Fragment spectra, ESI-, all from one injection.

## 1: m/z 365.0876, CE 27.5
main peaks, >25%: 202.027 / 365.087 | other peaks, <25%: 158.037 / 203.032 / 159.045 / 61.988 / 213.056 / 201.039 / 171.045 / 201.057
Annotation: C17H18O9, seen as [M-H]-. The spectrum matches 1-hydroxy-4-[(2S,3R,4S,5S,6R)-3,4,5-trihydroxy-6-(hydroxymethyl)oxan-2-yl]oxynaphthalene-2-carboxylic acid, OC1C(Oc2cc(C(=O)O)c(O)c3ccccc23)OC(CO)C(O)C1O (MSI level 2). Stereochemistry is not determined. Compound class: Organic oxygen compounds / Organooxygen compounds. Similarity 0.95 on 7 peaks.
Peak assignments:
158.037 C10H6O2-•
159.045 C10H7O2-
171.045 C11H7O2-
201.057 C12H9O3-
202.027 C11H6O4-•
213.056 C13H9O3-
365.087 precursor

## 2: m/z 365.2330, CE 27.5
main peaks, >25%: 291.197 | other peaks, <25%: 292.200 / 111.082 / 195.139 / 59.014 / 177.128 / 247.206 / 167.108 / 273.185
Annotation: Ion formula C21H33O5-; adduct and structure open. Class: Fatty Acyls. Estimated probability 1.00.
Peak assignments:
111.082 C7H11O-
195.139 C12H19O2-
291.197 C18H27O3- (loss of C3H6O2)

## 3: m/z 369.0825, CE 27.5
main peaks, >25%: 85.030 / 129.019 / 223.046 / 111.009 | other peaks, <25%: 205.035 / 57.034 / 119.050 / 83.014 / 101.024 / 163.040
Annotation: C16H17O10-; most likely C16H18O10 as [M-H]-. No structure assigned. Estimated probability 1.00.
Peak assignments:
57.034 C3H5O-
83.014 C4H3O2-
85.030 C4H5O2-
101.024 C4H5O3-
111.009 C5H3O3-
119.050 C8H7O-
129.019 C5H5O4-
163.040 C9H7O3-
205.035 C7H9O7-
223.046 C7H11O8-
Ranked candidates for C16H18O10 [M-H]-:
COC(C(O)C(=O)O)C(O)C(OC(=O)C=Cc1ccc(O)cc1)C(=O)O (in silico) 0.09
COC(C(OC(=O)C=Cc1ccc(O)cc1)C(=O)O)C(O)C(O)C(=O)O (in silico) 0.04
other 0.87

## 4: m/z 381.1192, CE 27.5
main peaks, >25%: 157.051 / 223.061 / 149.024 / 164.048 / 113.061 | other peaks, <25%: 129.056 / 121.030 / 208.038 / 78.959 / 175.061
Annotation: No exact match. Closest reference: Sinapoyl malate, COc1cc(C=CC(=O)OC(CC(=O)O)C(=O)O)cc(OC)c1O ([M-H]- 339.0722), shifted by +42.0470 (+C3H6). 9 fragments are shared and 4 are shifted. So [M-H]- of C18H22O9. The link is tentative.
Peak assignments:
113.061 C6H9O2-
121.030 C7H5O2-
149.024 C8H5O3-
157.051 C7H9O4-
164.048 C9H8O3-•
175.061 C7H11O5-
223.061 C11H11O5-

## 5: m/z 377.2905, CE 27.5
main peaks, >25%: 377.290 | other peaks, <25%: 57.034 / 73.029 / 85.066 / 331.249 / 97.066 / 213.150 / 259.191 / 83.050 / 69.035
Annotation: Tentative composition C20H41O6-. Estimated probability 0.83.
Peak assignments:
57.034 C3H5O-
69.035 C4H5O-
73.029 C3H5O2-
83.050 C5H7O-
85.066 C5H9O-
97.066 C6H9O-
331.249 C18H35O5- (loss of C2H6O)
377.290 precursor

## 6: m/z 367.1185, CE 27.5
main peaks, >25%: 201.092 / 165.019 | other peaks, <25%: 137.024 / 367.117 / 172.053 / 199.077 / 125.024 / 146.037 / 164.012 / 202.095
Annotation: Ion formula C21H19O6-; adduct and structure open. Estimated probability 1.00.
Peak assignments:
125.024 C6H5O3-
137.024 C7H5O3-
165.019 C8H5O4-
172.053 C11H8O2-•
199.077 C13H11O2-
201.092 C13H13O2-
367.117 precursor

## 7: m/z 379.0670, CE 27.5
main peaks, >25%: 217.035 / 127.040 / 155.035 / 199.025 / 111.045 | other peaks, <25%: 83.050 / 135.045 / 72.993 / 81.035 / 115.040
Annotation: C17H15O10-; most likely C17H16O10 as [M-H]-. No structure assigned. Estimated probability 0.99.
Peak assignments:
72.993 C2HO3-
81.035 C5H5O-
83.050 C5H7O-
111.045 C6H7O2-
115.040 C5H7O3-
127.040 C6H7O3-
135.045 C8H7O2-
155.035 C7H7O4-
199.025 C8H7O6-
217.035 C8H9O7-

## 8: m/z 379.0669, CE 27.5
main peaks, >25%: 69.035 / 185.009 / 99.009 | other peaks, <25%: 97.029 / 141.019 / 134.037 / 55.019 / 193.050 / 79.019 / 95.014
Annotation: C17H15O10-; most likely C17H16O10 as [M-H]-. No structure assigned. Estimated probability 0.99.
Peak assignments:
55.019 C3H3O-
69.035 C4H5O-
79.019 C5H3O-
97.029 C5H5O2-
99.009 C4H3O3-
141.019 C6H5O4-
185.009 C7H5O6-
193.050 C10H9O4-

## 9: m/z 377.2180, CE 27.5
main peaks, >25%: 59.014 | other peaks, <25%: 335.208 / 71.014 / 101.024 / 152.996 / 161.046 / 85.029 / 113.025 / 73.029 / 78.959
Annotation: Ion formula C18H33O8-; adduct and structure open. Class: Fatty Acyls. Estimated probability 1.00.
Peak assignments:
59.014 C2H3O2-
71.014 C3H3O2-
73.029 C3H5O2-
85.029 C4H5O2-
101.024 C4H5O3-
113.025 C5H5O3-
161.046 C6H9O5-
335.208 C16H31O7- (loss of C2H2O)

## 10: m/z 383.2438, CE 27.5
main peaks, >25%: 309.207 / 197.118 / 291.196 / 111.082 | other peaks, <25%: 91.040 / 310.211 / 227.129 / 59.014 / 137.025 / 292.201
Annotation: Ion formula C21H35O6-; adduct and structure open. Estimated probability 0.98.
Peak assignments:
59.014 C2H3O2-
91.040 C3H7O3-
111.082 C7H11O-
137.025 C7H5O3-
197.118 C11H17O3-
227.129 C12H19O4-
291.196 C18H27O3- (loss of C3H8O3)
309.207 C18H29O4- (loss of C3H6O2)

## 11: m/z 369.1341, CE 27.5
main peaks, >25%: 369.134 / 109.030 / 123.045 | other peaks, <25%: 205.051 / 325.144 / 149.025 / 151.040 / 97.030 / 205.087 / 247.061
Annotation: C21H21O6-; most likely C21H22O6 as [M-H]-. No structure assigned. Class: Flavonoids. Estimated probability 0.96.
Peak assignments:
97.030 C5H5O2-
109.030 C6H5O2-
123.045 C7H7O2-
149.025 C8H5O3-
151.040 C8H7O3-
205.051 C11H9O4-
205.087 C12H13O3-
247.061 C13H11O5-
325.144 C20H21O4- (loss of CO2)
369.134 precursor

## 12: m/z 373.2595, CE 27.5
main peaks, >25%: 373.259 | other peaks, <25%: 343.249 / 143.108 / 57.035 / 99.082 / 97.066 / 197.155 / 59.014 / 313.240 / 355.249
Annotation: Ion formula C20H37O6-; adduct and structure open. Estimated probability 1.00.
Peak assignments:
57.035 C3H5O-
59.014 C2H3O2-
97.066 C6H9O-
99.082 C6H11O-
143.108 C8H15O2-
197.155 C12H21O2-
313.240 C18H33O4- (loss of C2H4O2)
343.249 C19H35O5- (loss of CH2O)
355.249 C20H35O5- (loss of H2O)
373.259 precursor

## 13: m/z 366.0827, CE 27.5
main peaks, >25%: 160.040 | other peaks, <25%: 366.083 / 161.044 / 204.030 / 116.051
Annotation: C16H16NO9-; most likely C16H17NO9 as [M-H]-. No structure assigned. Estimated probability 1.00.
Peak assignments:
160.040 C9H6NO2-
204.030 C10H6NO4-
366.083 precursor
Ranked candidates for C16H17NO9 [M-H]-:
Xanthurenate-8-O-glucoside, O=C(O)c1cc(O)c2cccc(OC3OC(CO)C(O)C(O)C3O)c2n1 0.35
Zeanoside B, O=C(O)c1cc(=O)[nH]c2c(OC3OC(CO)C(O)C(O)C3O)cccc12 0.16
O=C(O)c1cc(OC2OC(CO)C(O)C(O)C2O)nc2c(O)cccc12 (in silico) 0.03
other 0.46

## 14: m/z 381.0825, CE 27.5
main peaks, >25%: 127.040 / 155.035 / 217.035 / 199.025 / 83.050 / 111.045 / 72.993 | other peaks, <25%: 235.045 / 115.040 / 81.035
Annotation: C17H17O10-; most likely C17H18O10 as [M-H]-. No structure assigned. Estimated probability 1.00.
Peak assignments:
72.993 C2HO3-
81.035 C5H5O-
83.050 C5H7O-
111.045 C6H7O2-
115.040 C5H7O3-
127.040 C6H7O3-
155.035 C7H7O4-
199.025 C8H7O6-
217.035 C8H9O7-

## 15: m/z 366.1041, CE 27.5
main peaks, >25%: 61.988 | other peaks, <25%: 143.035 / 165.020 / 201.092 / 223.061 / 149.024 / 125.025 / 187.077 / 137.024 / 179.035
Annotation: Precursor ion composition C13H20NO11-; no structure assigned.
Peak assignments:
125.025 C6H5O3-
137.024 C7H5O3-
143.035 C6H7O4-
149.024 C8H5O3-
165.020 C8H5O4-
179.035 C9H7O4-
187.077 C12H11O2-
223.061 C11H11O5-

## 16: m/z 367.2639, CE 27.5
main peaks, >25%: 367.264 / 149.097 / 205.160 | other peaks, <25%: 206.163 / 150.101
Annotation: C25H35O2-; most likely C25H36O2 as [M-H]-. No structure assigned. Class: Benzene and substituted derivatives. Estimated probability 1.00.
Peak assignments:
149.097 C10H13O-
205.160 C14H21O-
367.264 precursor
Ranked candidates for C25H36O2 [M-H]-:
CC(C)(C)CC(C)(C)c1ccc(O)c(Cc2cc(C(C)(C)C)ccc2O)c1 (in silico) 0.18
CC(C)(C)c1cc(Cc2cccc(C(C)(C)C)c2O)c(O)c(C(C)(C)C)c1 0.04
CC(C)(C)c1ccc(O)c(Cc2cc(C(C)(C)C)cc(C(C)(C)C)c2O)c1 (in silico) 0.03
other 0.75

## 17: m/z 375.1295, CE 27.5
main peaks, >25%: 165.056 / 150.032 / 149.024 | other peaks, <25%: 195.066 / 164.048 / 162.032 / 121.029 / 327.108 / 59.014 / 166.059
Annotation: C16H23O10-; most likely C16H24O10 as [M-H]-. No structure assigned. Class: Organooxygen compounds. Estimated probability 1.00.
Peak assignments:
59.014 C2H3O2-
121.029 C7H5O2-
149.024 C8H5O3-
150.032 C8H6O3-•
164.048 C9H8O3-•
165.056 C9H9O3-
195.066 C10H11O4-
327.108 C15H19O8- (loss of CH4O2)
Ranked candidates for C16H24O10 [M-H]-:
Guaiacylglycerol 2-glucoside, COc1cc(C(O)C(CO)OC2OC(CO)C(O)C(O)C2O)ccc1O 0.20
COc1cc(C(CO)C(O)OC2OC(CO)C(O)C(O)C2O)ccc1O 0.05
COc1cc(C(O)C(O)CO)ccc1OC1OC(CO)C(O)C(O)C1O 0.04
other 0.71

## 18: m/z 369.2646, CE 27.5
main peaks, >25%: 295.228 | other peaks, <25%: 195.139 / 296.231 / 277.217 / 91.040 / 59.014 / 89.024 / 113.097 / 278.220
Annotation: Ion formula C21H37O5-; adduct and structure open. Estimated probability 1.00.
Peak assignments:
59.014 C2H3O2-
91.040 C3H7O3-
195.139 C12H19O2-
295.228 C18H31O3- (loss of C3H6O2)

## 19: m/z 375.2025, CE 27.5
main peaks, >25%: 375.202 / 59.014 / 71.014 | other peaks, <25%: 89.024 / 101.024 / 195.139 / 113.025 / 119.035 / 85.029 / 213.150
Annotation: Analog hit: 2-(6-hydroxy-2,6-dimethylocta-2,7-dienoxy)-6-(hydroxymethyl)oxane-3,4,5-triol | C=CC(C)(O)CCC=C(C)COC1OC(CO)C(O)C(O)C1O | [M-H]- | delta +44.0262 | +C2H4O. 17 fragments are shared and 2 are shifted. So [M-H]- of C18H32O8. The formula is firmer than the structure.
Peak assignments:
59.014 C2H3O2-
71.014 C3H3O2-
85.029 C4H5O2-
89.024 C3H5O3-
101.024 C4H5O3-
113.025 C5H5O3-
119.035 C4H7O4-
195.139 C12H19O2-
213.150 C12H21O3-
375.202 precursor

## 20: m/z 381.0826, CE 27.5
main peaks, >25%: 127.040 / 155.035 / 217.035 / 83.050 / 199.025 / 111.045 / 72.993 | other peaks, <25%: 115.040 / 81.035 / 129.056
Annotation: C17H17O10-; most likely C17H18O10 as [M-H]-. No structure assigned. Estimated probability 1.00.
Peak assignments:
72.993 C2HO3-
81.035 C5H5O-
83.050 C5H7O-
111.045 C6H7O2-
115.040 C5H7O3-
127.040 C6H7O3-
129.056 C6H9O3-
155.035 C7H7O4-
199.025 C8H7O6-
217.035 C8H9O7-

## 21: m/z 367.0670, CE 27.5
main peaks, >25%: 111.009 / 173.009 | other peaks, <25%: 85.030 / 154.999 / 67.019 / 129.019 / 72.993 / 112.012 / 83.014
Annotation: C16H15O10-; most likely C16H16O10 as [M-H]-. No structure assigned. Class: Carboxylic acids and derivatives. Estimated probability 1.00.
Peak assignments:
67.019 C4H3O-
85.030 C4H5O2-
111.009 C5H3O3-
129.019 C5H5O4-
173.009 C6H5O6-
Ranked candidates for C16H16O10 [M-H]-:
COc1cc(C=CC(=O)OC(C(=O)O)C(CC(=O)O)C(=O)O)ccc1O (in silico) 0.16
COc1cc(C=CC(=O)OC(=O)CC(O)(CC(=O)O)C(=O)O)ccc1O 0.04
other 0.80

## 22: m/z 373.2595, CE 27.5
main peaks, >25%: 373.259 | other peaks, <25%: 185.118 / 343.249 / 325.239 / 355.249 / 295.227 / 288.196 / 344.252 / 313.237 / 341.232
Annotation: Ion formula C20H37O6-; adduct and structure open. Estimated probability 0.99.
Peak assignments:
185.118 C10H17O3-
295.227 C18H31O3- (loss of C2H6O3)
325.239 C19H33O4- (loss of CH4O2)
343.249 C19H35O5- (loss of CH2O)
355.249 C20H35O5- (loss of H2O)
373.259 precursor

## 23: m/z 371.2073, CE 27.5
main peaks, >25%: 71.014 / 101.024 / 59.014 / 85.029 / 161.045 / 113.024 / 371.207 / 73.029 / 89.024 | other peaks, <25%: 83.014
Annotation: C19H31O7-; most likely C19H32O7 as [M-H]-. No structure assigned. Estimated probability 0.99.
Peak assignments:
59.014 C2H3O2-
71.014 C3H3O2-
73.029 C3H5O2-
83.014 C4H3O2-
85.029 C4H5O2-
89.024 C3H5O3-
101.024 C4H5O3-
113.024 C5H5O3-
161.045 C6H9O5-
371.207 precursor

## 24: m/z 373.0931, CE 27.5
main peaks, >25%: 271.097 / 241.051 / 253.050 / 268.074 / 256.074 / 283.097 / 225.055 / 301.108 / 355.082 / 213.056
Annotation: Ion formula C19H17O8-; adduct and structure open. Estimated probability 1.00.
Peak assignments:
213.056 C13H9O3-
225.055 C14H9O3-
241.051 C14H9O4-
253.050 C15H9O4-
256.074 C15H12O4-•
268.074 C16H12O4-•
271.097 C16H15O4-
283.097 C17H15O4- (loss of C2H2O4)
301.108 C17H17O5- (loss of C2O3)
355.082 C19H15O7- (loss of H2O)

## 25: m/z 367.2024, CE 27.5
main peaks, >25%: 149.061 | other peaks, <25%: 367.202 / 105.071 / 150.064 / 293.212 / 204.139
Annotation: [M-H]- of C22H28N2O3: Methoxyfenozide, COc1cccc(C(=O)NN(C(=O)c2cc(C)cc(C)c2)C(C)(C)C)c1C. Estimated probability 0.91.
Peak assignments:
105.071 C8H9-
149.061 C9H9O2-
367.202 precursor
Ranked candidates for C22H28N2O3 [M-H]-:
Methoxyfenozide, COc1cccc(C(=O)NN(C(=O)c2cc(C)cc(C)c2)C(C)(C)C)c1C 0.91
other 0.09

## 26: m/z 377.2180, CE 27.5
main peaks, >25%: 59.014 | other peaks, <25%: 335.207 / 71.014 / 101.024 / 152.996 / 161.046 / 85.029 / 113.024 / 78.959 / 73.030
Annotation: C18H33O8-; most likely C18H34O8 as [M-H]-. No structure assigned. Estimated probability 0.96.
Peak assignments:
59.014 C2H3O2-
71.014 C3H3O2-
73.030 C3H5O2-
85.029 C4H5O2-
101.024 C4H5O3-
113.024 C5H5O3-
161.046 C6H9O5-
335.207 C16H31O7- (loss of C2H2O)

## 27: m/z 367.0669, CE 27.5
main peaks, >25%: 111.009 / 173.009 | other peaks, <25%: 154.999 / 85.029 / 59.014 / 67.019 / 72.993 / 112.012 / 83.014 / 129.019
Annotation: C16H15O10-; most likely C16H16O10 as [M-H]-. No structure assigned. Class: Carboxylic acids and derivatives. Estimated probability 1.00.
Peak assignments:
59.014 C2H3O2-
67.019 C4H3O-
85.029 C4H5O2-
111.009 C5H3O3-
173.009 C6H5O6-
Ranked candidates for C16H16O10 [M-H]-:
COc1cc(C=CC(=O)OC(C(=O)O)C(CC(=O)O)C(=O)O)ccc1O (in silico) 0.16
COc1cc(C=CC(=O)OC(=O)CC(O)(CC(=O)O)C(=O)O)ccc1O 0.04
other 0.80

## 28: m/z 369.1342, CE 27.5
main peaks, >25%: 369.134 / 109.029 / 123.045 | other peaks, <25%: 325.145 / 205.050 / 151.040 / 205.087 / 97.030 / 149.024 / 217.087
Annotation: C21H21O6-; most likely C21H22O6 as [M-H]-. No structure assigned. Class: Flavonoids. Estimated probability 0.96.
Peak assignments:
97.030 C5H5O2-
109.029 C6H5O2-
123.045 C7H7O2-
149.024 C8H5O3-
151.040 C8H7O3-
205.050 C11H9O4-
205.087 C12H13O3-
217.087 C13H13O3-
325.145 C20H21O4- (loss of CO2)
369.134 precursor

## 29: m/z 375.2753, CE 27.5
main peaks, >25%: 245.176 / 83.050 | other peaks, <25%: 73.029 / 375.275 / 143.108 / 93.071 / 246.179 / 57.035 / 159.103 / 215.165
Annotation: C20H39O6-; most likely C20H40O6 as [M-H]-. No structure assigned. Estimated probability 0.99.
Peak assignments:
57.035 C3H5O-
73.029 C3H5O2-
83.050 C5H7O-
93.071 C7H9-
143.108 C8H15O2-
245.176 C13H25O4-
375.275 precursor

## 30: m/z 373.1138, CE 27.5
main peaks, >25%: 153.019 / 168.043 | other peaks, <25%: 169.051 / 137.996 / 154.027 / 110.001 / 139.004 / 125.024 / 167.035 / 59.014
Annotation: C16H21O10-; most likely C16H22O10 as [M-H]-. No structure assigned. Class: Organooxygen compounds. Estimated probability 0.99.
Peak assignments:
59.014 C2H3O2-
125.024 C6H5O3-
153.019 C7H5O4-
167.035 C8H7O4-
168.043 C8H8O4-•
169.051 C8H9O4-

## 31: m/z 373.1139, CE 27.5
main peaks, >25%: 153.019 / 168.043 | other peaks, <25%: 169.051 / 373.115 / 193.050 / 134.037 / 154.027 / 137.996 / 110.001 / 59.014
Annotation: C16H21O10-; most likely C16H22O10 as [M-H]-. No structure assigned. Class: Organooxygen compounds. Estimated probability 0.98.
Peak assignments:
59.014 C2H3O2-
134.037 C8H6O2-•
153.019 C7H5O4-
154.027 C7H6O4-•
168.043 C8H8O4-•
169.051 C8H9O4-
193.050 C10H9O4-
373.115 precursor

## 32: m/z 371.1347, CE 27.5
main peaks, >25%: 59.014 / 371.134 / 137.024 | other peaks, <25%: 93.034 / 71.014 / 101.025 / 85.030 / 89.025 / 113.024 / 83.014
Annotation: C17H23O9-; most likely C17H24O9 as [M-H]-. No structure assigned. Estimated probability 0.97.
Peak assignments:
59.014 C2H3O2-
71.014 C3H3O2-
85.030 C4H5O2-
89.025 C3H5O3-
93.034 C6H5O-
101.025 C4H5O3-
137.024 C7H5O3-
371.134 precursor

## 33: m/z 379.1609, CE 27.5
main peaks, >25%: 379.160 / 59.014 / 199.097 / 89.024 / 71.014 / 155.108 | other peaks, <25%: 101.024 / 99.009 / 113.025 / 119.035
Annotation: Ion formula C16H27O10-; adduct and structure open. Estimated probability 1.00.
Peak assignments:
59.014 C2H3O2-
71.014 C3H3O2-
89.024 C3H5O3-
99.009 C4H3O3-
101.024 C4H5O3-
113.025 C5H5O3-
119.035 C4H7O4-
155.108 C9H15O2-
199.097 C10H15O4-
379.160 precursor

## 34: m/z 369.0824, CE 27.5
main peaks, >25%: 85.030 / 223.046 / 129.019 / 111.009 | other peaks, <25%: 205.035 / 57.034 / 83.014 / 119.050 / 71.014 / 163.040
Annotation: C16H17O10-; most likely C16H18O10 as [M-H]-. No structure assigned. Estimated probability 1.00.
Peak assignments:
57.034 C3H5O-
71.014 C3H3O2-
83.014 C4H3O2-
85.030 C4H5O2-
111.009 C5H3O3-
119.050 C8H7O-
129.019 C5H5O4-
163.040 C9H7O3-
205.035 C7H9O7-
223.046 C7H11O8-
Ranked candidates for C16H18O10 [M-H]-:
COC(C(O)C(=O)O)C(O)C(OC(=O)C=Cc1ccc(O)cc1)C(=O)O (in silico) 0.09
COC(C(OC(=O)C=Cc1ccc(O)cc1)C(=O)O)C(O)C(O)C(=O)O (in silico) 0.04
other 0.87

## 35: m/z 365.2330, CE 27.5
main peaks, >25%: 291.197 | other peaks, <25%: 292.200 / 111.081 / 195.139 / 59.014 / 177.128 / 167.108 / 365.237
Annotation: Ion formula C21H33O5-; adduct and structure open. Class: Fatty Acyls. Estimated probability 1.00.
Peak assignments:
59.014 C2H3O2-
111.081 C7H11O-
195.139 C12H19O2-
291.197 C18H27O3- (loss of C3H6O2)
365.237 precursor

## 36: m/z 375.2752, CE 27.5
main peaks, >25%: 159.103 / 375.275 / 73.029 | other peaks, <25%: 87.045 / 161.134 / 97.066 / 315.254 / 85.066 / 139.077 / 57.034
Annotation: Ion formula C20H39O6-; adduct and structure open. Estimated probability 0.99.
Peak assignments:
57.034 C3H5O-
73.029 C3H5O2-
85.066 C5H9O-
87.045 C4H7O2-
97.066 C6H9O-
139.077 C8H11O2-
159.103 C8H15O3-
161.134 C12H17-
315.254 C18H35O4- (loss of C2H4O2)
375.275 precursor

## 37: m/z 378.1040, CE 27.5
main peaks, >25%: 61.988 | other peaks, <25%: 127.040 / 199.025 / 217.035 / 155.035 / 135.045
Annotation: Level 4: C14H20NO11-.
Peak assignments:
127.040 C6H7O3-

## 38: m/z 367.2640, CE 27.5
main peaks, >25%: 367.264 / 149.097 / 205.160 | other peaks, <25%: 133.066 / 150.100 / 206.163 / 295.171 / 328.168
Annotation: C25H35O2-; most likely C25H36O2 as [M-H]-. No structure assigned. Estimated probability 1.00.
Peak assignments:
133.066 C9H9O-
149.097 C10H13O-
205.160 C14H21O-
367.264 precursor
Ranked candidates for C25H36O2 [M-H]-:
CC(C)(C)CC(C)(C)c1ccc(O)c(Cc2cc(C(C)(C)C)ccc2O)c1 (in silico) 0.18
CC(C)(C)c1cc(Cc2cccc(C(C)(C)C)c2O)c(O)c(C(C)(C)C)c1 0.04
CC(C)(C)c1ccc(O)c(Cc2cc(C(C)(C)C)cc(C(C)(C)C)c2O)c1 (in silico) 0.03
other 0.75

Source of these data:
Organism listed for the study: Saraca dives
Mass spectrometer: Q Exactive
Title: Reference metabolome of Saraca dives, several tissues, redundant spectra removed
